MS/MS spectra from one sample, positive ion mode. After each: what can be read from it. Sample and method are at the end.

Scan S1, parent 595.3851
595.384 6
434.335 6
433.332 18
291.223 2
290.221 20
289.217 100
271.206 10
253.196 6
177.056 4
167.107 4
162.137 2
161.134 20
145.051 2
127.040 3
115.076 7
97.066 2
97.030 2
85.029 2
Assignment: Ion C33H55O9+, likely [M+H]+ of C33H54O9; structure open. Eluted at 4.3 min.
Annotated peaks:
  115.076 C6H11O2+
  161.134 C12H17+
  253.196 C19H25+
  271.206 C19H27O+
  289.217 C19H29O2+
  433.332 C27H45O4+
  595.384 C33H55O9+ precursor

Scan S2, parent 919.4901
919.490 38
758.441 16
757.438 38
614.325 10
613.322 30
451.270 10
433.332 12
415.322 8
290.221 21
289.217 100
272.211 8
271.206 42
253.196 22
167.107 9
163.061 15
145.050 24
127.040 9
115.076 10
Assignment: Ion formula C45H75O19+; adduct and structure open. Eluted at 4.3 min.
Annotated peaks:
  115.076 C6H11O2+
  127.040 C6H7O3+
  145.050 C6H9O4+
  163.061 C6H11O5+
  167.107 C10H15O2+
  253.196 C19H25+
  271.206 C19H27O+
  289.217 C19H29O2+
  415.322 C27H43O3+
  433.332 C27H45O4+
  451.270 C25H39O7+
  613.322 C31H49O12+
  757.438 C39H65O14+
  919.490 C45H75O19+ precursor

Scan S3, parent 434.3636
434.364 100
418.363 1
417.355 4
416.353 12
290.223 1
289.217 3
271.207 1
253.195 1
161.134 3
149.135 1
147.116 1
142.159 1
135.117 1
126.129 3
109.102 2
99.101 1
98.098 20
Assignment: Ion C27H48NO3+, likely [M+H]+ of C27H47NO3; structure open. Eluted at 4.6 min.
Annotated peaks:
  98.098 C6H12N+
  109.102 C8H13+
  126.129 C8H16N+
  161.134 C12H17+
  289.217 C19H29O2+
  416.353 C27H46NO2+
  434.364 C27H48NO3+ precursor
Possible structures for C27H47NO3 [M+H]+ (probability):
  12% CC1CCC(C(C)C2C(O)CC3C4C(O)CC5CC(O)CCC5(C)C4CCC32C)NC1
  5% CC1CCC(C(C)C2C(O)CC3C4CCC5CC(O)CCC5(C)C4C(O)CC32C)NC1
  4% CC1CCC(C(C)C2C(O)CC3C4CC(O)C5CC(O)CCC5(C)C4CCC32C)NC1 (in silico)
  79% not listed

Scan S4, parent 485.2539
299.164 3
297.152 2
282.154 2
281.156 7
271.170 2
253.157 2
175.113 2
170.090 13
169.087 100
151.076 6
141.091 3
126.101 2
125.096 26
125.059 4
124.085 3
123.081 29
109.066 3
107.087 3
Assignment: Ion formula C28H37O7+; adduct and structure open. Likely class: Steroids and steroid derivatives. Eluted at 4.8 min.
Annotated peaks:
  123.081 C8H11O+
  125.096 C8H13O+
  151.076 C9H11O2+
  169.087 C9H13O3+
  281.156 C19H21O2+

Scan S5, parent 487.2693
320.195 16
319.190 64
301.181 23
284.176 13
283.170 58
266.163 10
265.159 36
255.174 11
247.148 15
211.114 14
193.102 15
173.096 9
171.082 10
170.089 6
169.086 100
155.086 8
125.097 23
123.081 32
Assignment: Ion formula C28H39O7+; adduct and structure open. Eluted at 4.9 min.
Annotated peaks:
  123.081 C8H11O+
  125.097 C8H13O+
  155.086 C12H11+
  169.086 C9H13O3+
  171.082 C12H11O+
  193.102 C15H13+
  211.114 C15H15O+
  247.148 C19H19+
  265.159 C19H21O+
  283.170 C19H23O2+
  301.181 C19H25O3+
Possible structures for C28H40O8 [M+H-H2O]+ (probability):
  8% Ixocarpalactone A, CC1C(=O)OC(C(O)C(C)(O)C2C(O)CC3C4CC5OC56C(O)C=CC(=O)C6(C)C4CCC32C)C1C
  4% CC1C(=O)OC(C(C)(O)C2C(O)CC3C4CC5OC56C(O)C=CC(=O)C6(C)C4CCC32C)CC1(C)O
  88% not listed

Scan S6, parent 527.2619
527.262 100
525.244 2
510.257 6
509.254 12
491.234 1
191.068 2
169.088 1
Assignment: Ion formula C28H40NaO8+; adduct and structure open. Eluted at 4.9 min.
Annotated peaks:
  191.068 C9H12NaO3+
  509.254 C28H38NaO7+
  527.262 C28H40NaO8+ precursor
Possible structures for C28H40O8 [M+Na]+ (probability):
  16% Withanolide S, CC1=C(C)C(=O)OC(C(C)(O)C2(O)CCC3(O)C4CC(O)C5(O)CC=CC(=O)C5(C)C4CCC32C)C1
  84% not listed

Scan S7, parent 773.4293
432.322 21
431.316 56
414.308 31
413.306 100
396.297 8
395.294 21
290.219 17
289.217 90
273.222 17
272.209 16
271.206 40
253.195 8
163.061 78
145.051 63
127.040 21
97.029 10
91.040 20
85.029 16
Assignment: Ion formula C39H65O15+; adduct and structure open. Eluted at 5.3 min.
Annotated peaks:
  85.029 C4H5O2+
  91.040 C3H7O3+
  97.029 C5H5O2+
  127.040 C6H7O3+
  145.051 C6H9O4+
  163.061 C6H11O5+
  253.195 C19H25+
  271.206 C19H27O+
  273.222 C19H29O+
  289.217 C19H29O2+
  413.306 C27H41O3+
  431.316 C27H43O4+

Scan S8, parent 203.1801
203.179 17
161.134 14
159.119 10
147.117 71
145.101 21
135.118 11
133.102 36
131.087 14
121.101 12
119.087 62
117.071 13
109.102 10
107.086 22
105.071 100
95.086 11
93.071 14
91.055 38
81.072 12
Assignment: Ion formula C15H23+; adduct and structure open. Eluted at 5.6 min.
Annotated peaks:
  91.055 C7H7+
  93.071 C7H9+
  95.086 C7H11+
  105.071 C8H9+
  107.086 C8H11+
  109.102 C8H13+
  117.071 C9H9+
  119.087 C9H11+
  121.101 C9H13+
  131.087 C10H11+
  133.102 C10H13+
  135.118 C10H15+
  147.117 C11H15+
  161.134 C12H17+
  203.179 C15H23+ precursor

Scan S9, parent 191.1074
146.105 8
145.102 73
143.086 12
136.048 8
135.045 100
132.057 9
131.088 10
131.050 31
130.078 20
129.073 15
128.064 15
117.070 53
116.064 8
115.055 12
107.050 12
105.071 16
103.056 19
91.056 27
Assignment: Ion formula C12H15O2+; adduct and structure open. Eluted at 6.0 min.
Annotated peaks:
  105.071 C8H9+
  107.050 C7H7O+
  115.055 C9H7+
  117.070 C9H9+
  130.078 C10H10+•
  131.050 C9H7O+
  135.045 C8H7O2+
  143.086 C11H11+
  145.102 C11H13+

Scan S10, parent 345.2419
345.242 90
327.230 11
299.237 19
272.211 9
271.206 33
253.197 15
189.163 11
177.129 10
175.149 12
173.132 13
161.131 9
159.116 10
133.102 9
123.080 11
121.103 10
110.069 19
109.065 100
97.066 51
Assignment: Tentative: Testosterone propionate (C22H32O3, [M+H]+), CCC(=O)OC1CCC2C3CC=C4CC(=O)CCC4(C)C3CCC12C, or a close isomer. Eluted at 6.4 min.
Annotated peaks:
  97.066 C6H9O+
  109.065 C7H9O+
  121.103 C9H13+
  133.102 C10H13+
  175.149 C13H19+
  177.129 C12H17O+
  253.197 C19H25+
  271.206 C19H27O+
  345.242 C22H33O3+ precursor

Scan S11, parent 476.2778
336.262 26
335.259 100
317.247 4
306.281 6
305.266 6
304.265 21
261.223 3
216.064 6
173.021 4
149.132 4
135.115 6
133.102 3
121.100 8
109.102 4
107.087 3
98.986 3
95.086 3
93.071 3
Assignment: LPE 18:3, C23H42NO7P, [M+H]+; lysophosphatidylethanolamine by its class-specific fragments. Eluted at 6.5 min.
Annotated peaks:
  216.064 C5H15NO6P+
  304.265 C20H34NO+
  306.281 C20H36NO+
  335.259 C21H35O3+

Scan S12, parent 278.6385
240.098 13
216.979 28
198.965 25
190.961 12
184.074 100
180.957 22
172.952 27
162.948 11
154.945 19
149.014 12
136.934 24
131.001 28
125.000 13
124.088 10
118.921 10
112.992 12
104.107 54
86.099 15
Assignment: Unknown. Eluted at 6.5 min.

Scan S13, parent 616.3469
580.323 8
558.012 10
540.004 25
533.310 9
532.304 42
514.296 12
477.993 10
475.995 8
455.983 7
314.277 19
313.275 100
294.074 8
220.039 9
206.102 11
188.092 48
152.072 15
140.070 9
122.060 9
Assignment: Ion C27H55NO12P+, likely [M+H]+ of C27H54NO12P; structure open. Eluted at 6.8 min.
Annotated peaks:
  122.060 C7H8NO+
  140.070 C7H10NO2+
  152.072 C8H10NO2+
  188.092 C8H14NO4+
  206.102 C8H16NO5+
  294.074 C10H17NO7P+
  313.275 C19H37O3+
  514.296 C26H45NO7P+
Possible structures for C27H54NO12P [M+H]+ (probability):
  41% CCCCCCCCCCCCCCCC(=O)OCC(O)COP(=O)(O)OCCNCC1(O)OCC(O)C(O)C1O
  13% CCCCCCCCCCCCCCCC(=O)OC(CO)COP(=O)(O)OCCNCC1(O)OCC(O)C(O)C1O
  46% not listed

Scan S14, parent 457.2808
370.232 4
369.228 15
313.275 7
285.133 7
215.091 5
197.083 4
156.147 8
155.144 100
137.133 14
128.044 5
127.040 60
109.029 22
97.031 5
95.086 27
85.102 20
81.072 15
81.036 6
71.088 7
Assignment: Ion formula C24H41O8+; adduct and structure open. Likely class: Saccharolipids. Eluted at 7.0 min.
Annotated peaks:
  85.102 C6H13+
  95.086 C7H11+
  109.029 C6H5O2+
  127.040 C6H7O3+
  137.133 C10H17+
  155.144 C10H19O+
  313.275 C19H37O3+
  369.228 C20H33O6+
Possible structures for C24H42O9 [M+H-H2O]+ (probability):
  14% CCCCCCCCCC(=O)OC1C(OC(=O)C(C)C)C(O)OC(CO)C1OC(=O)C(C)C
  9% CC(C)CCCCCCC(=O)OC1C(OC(=O)C(C)C)C(O)OC(CO)C1OC(=O)C(C)C
  77% not listed

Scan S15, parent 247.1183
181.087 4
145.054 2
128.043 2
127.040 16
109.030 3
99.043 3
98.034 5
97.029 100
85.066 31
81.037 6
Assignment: Ion formula C11H19O6+; adduct and structure open. Eluted at 7.0 min.
Annotated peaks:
  85.066 C5H9O+
  97.029 C5H5O2+
  127.040 C6H7O3+

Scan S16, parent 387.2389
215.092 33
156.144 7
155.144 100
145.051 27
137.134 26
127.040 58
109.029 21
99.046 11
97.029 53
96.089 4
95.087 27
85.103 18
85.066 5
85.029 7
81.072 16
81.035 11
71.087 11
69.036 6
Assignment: Ion formula C20H35O7+; adduct and structure open. Likely class: Saccharolipids. Eluted at 7.0 min.
Annotated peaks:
  71.087 C5H11+
  85.029 C4H5O2+
  85.103 C6H13+
  97.029 C5H5O2+
  109.029 C6H5O2+
  127.040 C6H7O3+
  137.134 C10H17+
  145.051 C6H9O4+
  155.144 C10H19O+
  215.092 C10H15O5+

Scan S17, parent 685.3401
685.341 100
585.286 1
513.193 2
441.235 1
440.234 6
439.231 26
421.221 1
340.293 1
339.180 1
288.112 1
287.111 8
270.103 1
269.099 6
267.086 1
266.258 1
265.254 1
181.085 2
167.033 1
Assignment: Ion C32H54NaO14+, likely [M+Na]+ of C32H54O14; structure open. Eluted at 7.1 min.
Annotated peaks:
  167.033 C6H8NaO4+
  181.085 C8H14NaO3+
  265.254 C18H33O+
  267.086 C11H16NaO6+
  287.111 C11H20NaO7+
  421.221 C21H34NaO7+
  439.231 C21H36NaO8+
  685.341 C32H54NaO14+ precursor

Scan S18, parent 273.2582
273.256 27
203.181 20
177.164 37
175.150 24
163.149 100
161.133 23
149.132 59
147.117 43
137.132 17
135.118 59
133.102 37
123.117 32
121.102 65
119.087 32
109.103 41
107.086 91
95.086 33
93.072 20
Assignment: Ion formula C20H33+; adduct and structure open. Eluted at 7.1 min.
Annotated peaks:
  95.086 C7H11+
  107.086 C8H11+
  119.087 C9H11+
  121.102 C9H13+
  123.117 C9H15+
  133.102 C10H13+
  135.118 C10H15+
  147.117 C11H15+
  161.133 C12H17+
  163.149 C12H19+
  175.150 C13H19+
  177.164 C13H21+
  203.181 C15H23+
  273.256 C20H33+ precursor

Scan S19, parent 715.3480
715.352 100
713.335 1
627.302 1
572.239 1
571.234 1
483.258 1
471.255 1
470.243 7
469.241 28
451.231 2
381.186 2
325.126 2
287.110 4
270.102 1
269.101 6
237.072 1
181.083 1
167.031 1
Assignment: Not annotated. Eluted at 7.2 min.

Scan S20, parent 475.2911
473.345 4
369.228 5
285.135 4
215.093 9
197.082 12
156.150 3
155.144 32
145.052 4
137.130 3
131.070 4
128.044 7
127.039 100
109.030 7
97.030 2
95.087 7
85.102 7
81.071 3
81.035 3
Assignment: Ion C24H43O9+, likely [M+H]+ of C24H42O9; structure open. Eluted at 7.9 min.
Annotated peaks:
  85.102 C6H13+
  109.030 C6H5O2+
  127.039 C6H7O3+
  155.144 C10H19O+
  197.082 C10H13O4+
  215.093 C10H15O5+
  285.135 C14H21O6+
  369.228 C20H33O6+
Possible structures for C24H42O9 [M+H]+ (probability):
  12% CCCCCCCCCC(=O)OC1C(OC(=O)C(C)C)C(O)OC(CO)C1OC(=O)C(C)C
  3% CC(C)CCCCCCC(=O)OC1C(OC(=O)C(C)C)C(O)OC(CO)C1OC(=O)C(C)C
  85% not listed

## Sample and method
Source given for the study: food metagenome
Acquired on: maXis
Material: Physalis dried
Extract: ethanol-water (19:1)
Method: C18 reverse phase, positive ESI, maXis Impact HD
Food source: plant
Title: GFOP - Food - Italy - Italy plate2
Accession: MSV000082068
